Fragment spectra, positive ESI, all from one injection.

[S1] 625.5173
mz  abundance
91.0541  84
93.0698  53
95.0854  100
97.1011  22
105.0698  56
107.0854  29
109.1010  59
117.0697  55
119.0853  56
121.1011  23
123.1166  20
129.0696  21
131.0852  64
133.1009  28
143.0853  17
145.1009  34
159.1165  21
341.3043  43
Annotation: Likely formula C41H70O5 ([M+H-H2O]+, ion C41H69O4+). Retention 3295 s.
Peak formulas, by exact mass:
91.0541 C7H7+
93.0698 C7H9+
95.0854 C7H11+
97.1011 C7H13+
105.0698 C8H9+
107.0854 C8H11+
109.1010 C8H13+
117.0697 C9H9+
119.0853 C9H11+
121.1011 C9H13+
123.1166 C9H15+
129.0696 C10H9+
131.0852 C10H11+
133.1009 C10H13+
143.0853 C11H11+
145.1009 C11H13+
159.1165 C12H15+
341.3043 C21H41O3+

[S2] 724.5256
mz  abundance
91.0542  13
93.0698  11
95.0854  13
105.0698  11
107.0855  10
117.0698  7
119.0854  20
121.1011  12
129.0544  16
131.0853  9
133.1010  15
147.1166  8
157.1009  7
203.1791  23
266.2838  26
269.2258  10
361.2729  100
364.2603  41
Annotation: Ion formula C41H75NO7P+; adduct and structure open. Likely class: Glycerophospholipids. Retention 3304 s.
Peak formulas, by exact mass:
91.0542 C7H7+
93.0698 C7H9+
95.0854 C7H11+
105.0698 C8H9+
107.0855 C8H11+
117.0698 C9H9+
119.0854 C9H11+
121.1011 C9H13+
129.0544 C6H9O3+
131.0853 C10H11+
133.1010 C10H13+
147.1166 C11H15+
157.1009 C12H13+
203.1791 C15H23+
266.2838 C18H36N+
269.2258 C20H29+
361.2729 C23H37O3+
364.2603 C18H39NO4P+

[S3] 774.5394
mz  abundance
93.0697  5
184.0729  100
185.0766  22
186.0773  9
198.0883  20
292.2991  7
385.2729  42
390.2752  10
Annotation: Ion formula C45H77NO7P+; adduct and structure open. Likely class: Glycerophospholipids. Retention 3314 s.
Peak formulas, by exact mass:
93.0697 C7H9+
184.0729 C5H15NO4P+
198.0883 C6H17NO4P+
292.2991 C20H38N+
390.2752 C20H41NO4P+

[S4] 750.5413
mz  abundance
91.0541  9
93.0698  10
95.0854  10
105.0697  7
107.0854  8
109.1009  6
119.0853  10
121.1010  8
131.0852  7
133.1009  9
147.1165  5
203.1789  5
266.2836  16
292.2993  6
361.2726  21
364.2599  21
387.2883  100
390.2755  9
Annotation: Ion formula C43H77NO7P+; adduct and structure open. Likely class: Glycerophospholipids. Retention 3330 s.
Peak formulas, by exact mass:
91.0541 C7H7+
93.0698 C7H9+
95.0854 C7H11+
105.0697 C8H9+
107.0854 C8H11+
109.1009 C8H13+
119.0853 C9H11+
121.1010 C9H13+
131.0852 C10H11+
133.1009 C10H13+
147.1165 C11H15+
203.1789 C15H23+
266.2836 C18H36N+
292.2993 C20H38N+
361.2726 C23H37O3+
364.2599 C18H39NO4P+
387.2883 C25H39O3+
390.2755 C20H41NO4P+

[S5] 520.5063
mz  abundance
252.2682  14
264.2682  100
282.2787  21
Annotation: [M+H-H2O]+ of Cer 18:1;O2/16:0, C34H67NO3 (rule-based lipid annotation). Retention 3332 s.
Peak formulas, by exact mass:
252.2682 C17H34N+
264.2682 C18H34N+
282.2787 C18H36NO+

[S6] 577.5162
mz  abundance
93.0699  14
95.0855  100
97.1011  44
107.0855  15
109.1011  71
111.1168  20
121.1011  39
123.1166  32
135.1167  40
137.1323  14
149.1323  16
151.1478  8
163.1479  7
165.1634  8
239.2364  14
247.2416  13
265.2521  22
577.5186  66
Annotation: Ion formula C37H69O4+; adduct and structure open. Likely class: Glycerolipids. Retention 3350 s.
Peak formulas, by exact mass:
93.0699 C7H9+
95.0855 C7H11+
97.1011 C7H13+
107.0855 C8H11+
109.1011 C8H13+
111.1168 C8H15+
121.1011 C9H13+
123.1166 C9H15+
135.1167 C10H15+
137.1323 C10H17+
149.1323 C11H17+
151.1478 C11H19+
163.1479 C12H19+
165.1634 C12H21+
239.2364 C16H31O+
247.2416 C18H31+
265.2521 C18H33O+
577.5186 C37H69O4+ precursor

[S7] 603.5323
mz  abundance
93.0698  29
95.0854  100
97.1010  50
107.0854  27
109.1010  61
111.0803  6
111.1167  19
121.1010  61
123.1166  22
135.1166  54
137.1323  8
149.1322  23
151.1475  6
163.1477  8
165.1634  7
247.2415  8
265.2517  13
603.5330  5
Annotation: Ion formula C39H71O4+; adduct and structure open. Likely class: Glycerolipids. Retention 3373 s.
Peak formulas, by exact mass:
93.0698 C7H9+
95.0854 C7H11+
97.1010 C7H13+
107.0854 C8H11+
109.1010 C8H13+
111.0803 C7H11O+
111.1167 C8H15+
121.1010 C9H13+
123.1166 C9H15+
135.1166 C10H15+
137.1323 C10H17+
149.1322 C11H17+
151.1475 C11H19+
163.1477 C12H19+
165.1634 C12H21+
247.2415 C18H31+
265.2517 C18H33O+
603.5330 C39H71O4+ precursor

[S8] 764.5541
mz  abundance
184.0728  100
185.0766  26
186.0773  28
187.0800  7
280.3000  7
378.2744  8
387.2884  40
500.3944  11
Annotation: Lipid: PC O-36:6 (C44H78NO7P, [M+H]+). Retention 3416 s.
Peak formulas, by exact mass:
184.0728 C5H15NO4P+
280.3000 C19H38N+
378.2744 C19H41NO4P+
387.2884 C25H39O3+

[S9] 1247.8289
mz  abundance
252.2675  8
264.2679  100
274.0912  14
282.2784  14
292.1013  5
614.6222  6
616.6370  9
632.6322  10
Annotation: Ion formula C65H119N2O20+; adduct and structure open. Retention 3423 s.
Peak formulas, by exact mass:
252.2675 C17H34N+
264.2679 C18H34N+
274.0912 C11H16NO7+
282.2784 C18H36NO+
292.1013 C11H18NO8+

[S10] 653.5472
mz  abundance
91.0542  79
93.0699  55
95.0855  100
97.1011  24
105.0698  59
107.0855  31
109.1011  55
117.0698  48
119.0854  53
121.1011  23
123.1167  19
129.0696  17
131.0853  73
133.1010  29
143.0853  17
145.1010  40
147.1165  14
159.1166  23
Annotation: Ion formula C43H73O4+; adduct and structure open. Likely class: Glycerolipids. Retention 3424 s.
Peak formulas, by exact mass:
91.0542 C7H7+
93.0699 C7H9+
95.0855 C7H11+
97.1011 C7H13+
105.0698 C8H9+
107.0855 C8H11+
109.1011 C8H13+
117.0698 C9H9+
119.0854 C9H11+
121.1011 C9H13+
123.1167 C9H15+
129.0696 C10H9+
131.0853 C10H11+
133.1010 C10H13+
143.0853 C11H11+
145.1010 C11H13+
147.1165 C11H15+
159.1166 C12H15+

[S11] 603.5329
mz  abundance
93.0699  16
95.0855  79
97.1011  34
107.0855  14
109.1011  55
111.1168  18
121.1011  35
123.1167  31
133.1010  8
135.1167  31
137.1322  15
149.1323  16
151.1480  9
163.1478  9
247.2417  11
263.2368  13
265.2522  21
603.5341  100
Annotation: Likely formula C39H72O5 ([M+H-H2O]+, ion C39H71O4+). Retention 3435 s.
Peak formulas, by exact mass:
93.0699 C7H9+
95.0855 C7H11+
97.1011 C7H13+
107.0855 C8H11+
109.1011 C8H13+
111.1168 C8H15+
121.1011 C9H13+
123.1167 C9H15+
133.1010 C10H13+
135.1167 C10H15+
137.1322 C10H17+
149.1323 C11H17+
151.1480 C11H19+
163.1478 C12H19+
247.2417 C18H31+
263.2368 C18H31O+
265.2522 C18H33O+
603.5341 C39H71O4+ precursor

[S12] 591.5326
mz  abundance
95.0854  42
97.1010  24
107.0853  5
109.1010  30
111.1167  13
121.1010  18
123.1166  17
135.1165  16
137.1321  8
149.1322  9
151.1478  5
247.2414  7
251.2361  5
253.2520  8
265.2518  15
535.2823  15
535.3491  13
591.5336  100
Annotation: Likely formula C38H72O5 ([M+H-H2O]+, ion C38H71O4+). Likely class: Glycerolipids. Retention 3441 s.
Peak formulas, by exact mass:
95.0854 C7H11+
97.1010 C7H13+
107.0853 C8H11+
109.1010 C8H13+
111.1167 C8H15+
121.1010 C9H13+
123.1166 C9H15+
135.1165 C10H15+
137.1321 C10H17+
149.1322 C11H17+
151.1478 C11H19+
247.2414 C18H31+
251.2361 C17H31O+
253.2520 C17H33O+
265.2518 C18H33O+
591.5336 C38H71O4+ precursor

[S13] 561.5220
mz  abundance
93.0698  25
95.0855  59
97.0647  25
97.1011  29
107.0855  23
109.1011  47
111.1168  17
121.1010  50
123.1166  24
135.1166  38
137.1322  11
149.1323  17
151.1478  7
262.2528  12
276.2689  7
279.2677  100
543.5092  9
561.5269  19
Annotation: Ion formula probably C37H69O3+. Retention 3459 s.
Peak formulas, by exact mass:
93.0698 C7H9+
95.0855 C7H11+
97.0647 C6H9O+
97.1011 C7H13+
107.0855 C8H11+
109.1011 C8H13+
111.1168 C8H15+
121.1010 C9H13+
123.1166 C9H15+
135.1166 C10H15+
137.1322 C10H17+
149.1323 C11H17+
151.1478 C11H19+
279.2677 C19H35O+
543.5092 C37H67O2+ loss of H2O
561.5269 C37H69O3+ precursor

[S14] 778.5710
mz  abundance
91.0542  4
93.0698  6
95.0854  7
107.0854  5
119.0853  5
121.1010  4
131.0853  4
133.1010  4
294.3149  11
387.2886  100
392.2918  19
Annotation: Ion formula C45H81NO7P+; adduct and structure open. Likely class: Glycerophospholipids. Retention 3506 s.
Peak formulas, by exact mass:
91.0542 C7H7+
93.0698 C7H9+
95.0854 C7H11+
107.0854 C8H11+
119.0853 C9H11+
121.1010 C9H13+
131.0853 C10H11+
133.1010 C10H13+
294.3149 C20H40N+
387.2886 C25H39O3+

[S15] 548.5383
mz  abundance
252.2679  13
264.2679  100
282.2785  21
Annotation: Cer 18:1;O2/18:0, C36H71NO3, [M+H-H2O]+; ceramide by its class-specific fragments. Double-bond positions are not determined. Retention 3506 s.
Peak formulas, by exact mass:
252.2679 C17H34N+
264.2679 C18H34N+
282.2785 C18H36NO+

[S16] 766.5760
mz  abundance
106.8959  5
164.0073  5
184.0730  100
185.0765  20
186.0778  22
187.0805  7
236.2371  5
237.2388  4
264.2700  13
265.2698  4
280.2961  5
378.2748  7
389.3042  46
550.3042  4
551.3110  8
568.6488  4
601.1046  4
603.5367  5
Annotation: Lipid: PC O-36:5 (C44H80NO7P, [M+H]+). Only the total of carbons and double bonds is known. Retention 3516 s.
Peak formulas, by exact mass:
184.0730 C5H15NO4P+
236.2371 C16H30N+
378.2748 C19H41NO4P+
389.3042 C25H41O3+

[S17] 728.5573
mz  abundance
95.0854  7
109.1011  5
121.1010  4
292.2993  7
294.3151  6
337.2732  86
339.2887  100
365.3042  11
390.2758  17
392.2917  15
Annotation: Likely formula C41H78NO7P ([M+H]+, ion C41H79NO7P+). Likely class: Glycerophospholipids. Retention 3528 s.
Peak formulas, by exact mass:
95.0854 C7H11+
109.1011 C8H13+
121.1010 C9H13+
292.2993 C20H38N+
294.3151 C20H40N+
337.2732 C21H37O3+
339.2887 C21H39O3+
365.3042 C23H41O3+
390.2758 C20H41NO4P+

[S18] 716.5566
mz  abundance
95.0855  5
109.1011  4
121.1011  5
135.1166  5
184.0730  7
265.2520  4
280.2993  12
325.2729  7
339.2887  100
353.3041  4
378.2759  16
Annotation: Likely formula C40H78NO7P ([M+H]+, ion C40H79NO7P+). Likely class: Glycerophospholipids. Retention 3532 s.
Peak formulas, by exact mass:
95.0855 C7H11+
109.1011 C8H13+
121.1011 C9H13+
135.1166 C10H15+
184.0730 C5H15NO4P+
265.2520 C18H33O+
280.2993 C19H38N+
325.2729 C20H37O3+
339.2887 C21H39O3+
353.3041 C22H41O3+
378.2759 C19H41NO4P+

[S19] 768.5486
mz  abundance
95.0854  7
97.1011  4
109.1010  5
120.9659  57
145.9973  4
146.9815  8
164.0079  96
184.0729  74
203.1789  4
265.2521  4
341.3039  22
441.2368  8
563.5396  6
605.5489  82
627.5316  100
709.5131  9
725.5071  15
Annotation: Ion formula C41H80NNaO8P+; adduct and structure open. Likely class: Glycerophospholipids. Retention 3542 s.
Peak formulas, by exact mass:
95.0854 C7H11+
97.1011 C7H13+
109.1010 C8H13+
145.9973 C2H6NNaO3P+
146.9815 C2H5NaO4P+
164.0079 C2H8NNaO4P+
203.1789 C15H23+
265.2521 C18H33O+
341.3039 C21H41O3+
441.2368 C21H39NaO6P+
627.5316 C39H72NaO4+ loss of C2H8NO4P
725.5071 C39H75NaO8P+ loss of C2H5N

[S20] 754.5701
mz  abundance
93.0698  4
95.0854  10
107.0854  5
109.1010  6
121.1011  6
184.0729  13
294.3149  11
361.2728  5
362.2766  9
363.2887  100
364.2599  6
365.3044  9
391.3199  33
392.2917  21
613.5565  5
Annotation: Ion formula C43H81NO7P+; adduct and structure open. Likely class: Glycerophospholipids. Retention 3543 s.
Peak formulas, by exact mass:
93.0698 C7H9+
95.0854 C7H11+
107.0854 C8H11+
109.1010 C8H13+
121.1011 C9H13+
184.0729 C5H15NO4P+
294.3149 C20H40N+
361.2728 C23H37O3+
363.2887 C23H39O3+
364.2599 C18H39NO4P+
365.3044 C23H41O3+
391.3199 C25H43O3+
613.5565 C41H73O3+ loss of C2H8NO4P

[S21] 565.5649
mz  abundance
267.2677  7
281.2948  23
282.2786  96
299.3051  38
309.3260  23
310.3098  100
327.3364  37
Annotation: Likely formula C36H72N2O2 ([M+H]+, ion C36H73N2O2+). Retention 3593 s.
Peak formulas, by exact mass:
267.2677 C18H35O+
281.2948 C18H37N2+
282.2786 C18H36NO+
299.3051 C18H39N2O+
309.3260 C20H41N2+
310.3098 C20H40NO+
327.3364 C20H43N2O+
Candidates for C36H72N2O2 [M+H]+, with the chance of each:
0.54 N-[2-(hexadecanoylamino)ethyl]octadecanamide, CCCCCCCCCCCCCCCCCC(=O)NCCNC(=O)CCCCCCCCCCCCCCC
0.46 something else

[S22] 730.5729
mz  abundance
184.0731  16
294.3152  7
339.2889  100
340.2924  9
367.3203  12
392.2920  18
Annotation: Ion formula C41H81NO7P+; adduct and structure open. Likely class: Glycerophospholipids. Retention 3612 s.
Peak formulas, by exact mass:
184.0731 C5H15NO4P+
294.3152 C20H40N+
339.2889 C21H39O3+
367.3203 C23H43O3+

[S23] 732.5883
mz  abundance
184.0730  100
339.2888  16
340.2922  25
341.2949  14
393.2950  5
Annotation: [M+H]+ of PC O-33:1, C41H82NO7P (rule-based lipid annotation). Retention 3624 s.
Peak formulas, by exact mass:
184.0730 C5H15NO4P+
339.2888 C21H39O3+

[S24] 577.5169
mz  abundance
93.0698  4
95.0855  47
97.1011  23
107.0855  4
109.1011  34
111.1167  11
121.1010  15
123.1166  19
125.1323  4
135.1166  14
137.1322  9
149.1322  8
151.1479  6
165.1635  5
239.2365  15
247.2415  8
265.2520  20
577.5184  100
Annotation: Ion formula C37H69O4+; adduct and structure open. Likely class: Glycerolipids. Retention 3647 s.
Peak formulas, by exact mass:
93.0698 C7H9+
95.0855 C7H11+
97.1011 C7H13+
107.0855 C8H11+
109.1011 C8H13+
111.1167 C8H15+
121.1010 C9H13+
123.1166 C9H15+
125.1323 C9H17+
135.1166 C10H15+
137.1322 C10H17+
149.1322 C11H17+
151.1479 C11H19+
165.1635 C12H21+
239.2365 C16H31O+
247.2415 C18H31+
265.2520 C18H33O+
577.5184 C37H69O4+ precursor

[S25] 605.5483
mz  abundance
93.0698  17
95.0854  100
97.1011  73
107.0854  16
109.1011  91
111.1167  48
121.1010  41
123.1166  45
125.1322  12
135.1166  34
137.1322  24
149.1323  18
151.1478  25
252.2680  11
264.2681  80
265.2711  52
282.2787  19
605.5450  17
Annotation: Likely formula C39H74O5 ([M+H-H2O]+, ion C39H73O4+). Likely class: Glycerolipids. Retention 3653 s.
Peak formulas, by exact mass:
93.0698 C7H9+
95.0854 C7H11+
97.1011 C7H13+
107.0854 C8H11+
109.1011 C8H13+
111.1167 C8H15+
121.1010 C9H13+
123.1166 C9H15+
125.1322 C9H17+
135.1166 C10H15+
137.1322 C10H17+
149.1323 C11H17+
151.1478 C11H19+
605.5450 C39H73O4+ precursor

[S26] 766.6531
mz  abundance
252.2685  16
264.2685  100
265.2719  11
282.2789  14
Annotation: Likely formula C46H89NO8 ([M+H-H2O]+, ion C46H88NO7+). Retention 3657 s.
Peak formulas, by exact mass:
252.2685 C17H34N+
264.2685 C18H34N+
282.2789 C18H36NO+

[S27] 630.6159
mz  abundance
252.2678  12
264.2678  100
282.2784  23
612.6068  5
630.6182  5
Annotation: Fragments are those of a ceramide. Mass fits Cer 18:1;O2/24:1, C42H81NO3, as [M+H-H2O]+. Retention 3661 s.
Peak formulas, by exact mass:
252.2678 C17H34N+
264.2678 C18H34N+
282.2784 C18H36NO+
612.6068 C42H78NO+ loss of H2O
630.6182 C42H80NO2+ precursor

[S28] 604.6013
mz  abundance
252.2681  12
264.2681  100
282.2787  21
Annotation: Fragments are those of a ceramide. Mass fits Cer 18:1;O2/22:0, C40H79NO3, as [M+H-H2O]+. Double-bond positions are not determined. Retention 3664 s.
Peak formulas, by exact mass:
252.2681 C17H34N+
264.2681 C18H34N+
282.2787 C18H36NO+

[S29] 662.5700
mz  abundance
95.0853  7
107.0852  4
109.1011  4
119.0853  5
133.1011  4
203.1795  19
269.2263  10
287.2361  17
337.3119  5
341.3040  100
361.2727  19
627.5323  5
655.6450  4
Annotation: Lipid: DG 18:0_20:4 (C41H72O5, [M+NH4]+). Retention 3675 s.
Peak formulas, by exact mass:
95.0853 C7H11+
107.0852 C8H11+
109.1011 C8H13+
119.0853 C9H11+
133.1011 C10H13+
203.1795 C15H23+
269.2263 C20H29+
287.2361 C20H31O+
341.3040 C21H41O3+
361.2727 C23H37O3+
627.5323 C41H71O4+ loss of H2O + NH3

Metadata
Organism: Homo sapiens
Instrument: LTQ Orbitrap Velos
Material: primary lung fibroblasts
Treatment: mock infection (control)
Time: 48 h
Method: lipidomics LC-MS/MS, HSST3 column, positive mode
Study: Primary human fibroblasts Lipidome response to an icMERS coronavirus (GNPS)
